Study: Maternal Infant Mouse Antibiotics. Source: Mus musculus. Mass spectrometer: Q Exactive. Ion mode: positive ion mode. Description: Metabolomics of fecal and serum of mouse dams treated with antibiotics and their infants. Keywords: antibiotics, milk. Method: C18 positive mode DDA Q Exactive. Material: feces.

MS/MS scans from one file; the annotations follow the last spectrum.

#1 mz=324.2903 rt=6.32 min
strong (>30%): 62.061 [C2H8NO+] 292.264 [C19H34NO+]
medium (5-30%): 67.055 [C5H7+] 69.070 [C5H9+] 81.070 [C6H9+] 95.086 [C7H11+] 110.060 [C6H8NO+] 121.101 277.216 293.267
#2 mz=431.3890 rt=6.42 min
strong (>30%): 149.096 [C10H13O+] 189.128 [C13H17O+]
medium (5-30%): 150.100 151.076 [C9H11O2+] 175.112 [C12H15O+] 190.131 191.107 [C12H15O2+] 203.143 [C14H19O+]
weak (<5%): 81.070 [C6H9+] 119.086 [C9H11+]
#3 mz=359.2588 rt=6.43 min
strong (>30%): 105.034 [C7H5O+] 163.076 [C10H11O2+]
medium (5-30%): 69.070 [C5H9+] 81.070 [C6H9+] 93.070 [C7H9+] 95.086 [C7H11+] 107.086 [C8H11+] 119.086 [C9H11+] 121.101 164.079
#4 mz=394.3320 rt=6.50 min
strong (>30%): 86.097 [C5H12N+] 132.102 [C6H14NO2+]
medium (5-30%): 81.070 [C6H9+] 89.060 95.086 [C7H11+] 195.123
weak (<5%): 67.055 [C5H7+] 87.100 133.086 133.106
#5 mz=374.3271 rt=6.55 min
strong (>30%): 69.070 81.070 [C6H9+] 83.086 [C6H11+] 95.086 [C7H11+] 109.101 [C8H13+] 121.101 135.117 247.242 [C18H31+] 265.253 [C18H33O+] 339.290 [C21H39O3+]
#6 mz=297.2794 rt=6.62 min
strong (>30%): 57.070 [C4H9+] 69.070 [C5H9+] 81.070 [C6H9+] 83.086 [C6H11+] 95.086 [C7H11+] 97.101 [C7H13+] 121.101 135.117 149.133 [C11H17+] 247.242 [C18H31+]
#7 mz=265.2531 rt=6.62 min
strong (>30%): 69.070 [C5H9+] 81.070 [C6H9+] 83.086 [C6H11+] 95.086 [C7H11+] 109.101 [C8H13+] 121.101 135.117 149.133 [C11H17+] 247.243 [C18H31+] 265.253 [C18H33O+ precursor]
#8 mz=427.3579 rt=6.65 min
strong (>30%): 69.070 [C5H9+] 165.091 [C10H13O2+]
medium (5-30%): 81.070 [C6H9+] 83.086 [C6H11+] 97.101 [C7H13+] 149.096 [C10H13O+] 163.112 [C11H15O+] 166.095 191.107 [C12H15O2+] 205.123 [C13H17O2+]

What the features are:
1 (324.2903): [M+H]+ of NAE 18:2, C20H37NO2 (rule-based lipid annotation).
2 (431.3890): The ion is C29H51O2+. Confidence 0.96.
3 (359.2588): The ion is C23H35O3+.
4 (394.3320): C24H43NO3, seen as [M+H]+: FA 18:2 amide of leucine. Double-bond position and branching are not determined.
5 (374.3271): Level 3: C21H40O4 | [M+NH4]+ | MG 18:1 or isomer. Double-bond position and branching are not determined.
6 (297.2794): The ion is C19H37O2+. Confidence 1.00.
7 (265.2531): The ion is C18H33O+. Likely class: Fatty Acyls. Confidence 1.00.
8 (427.3579): The ion is C29H47O2+. Confidence 0.99.
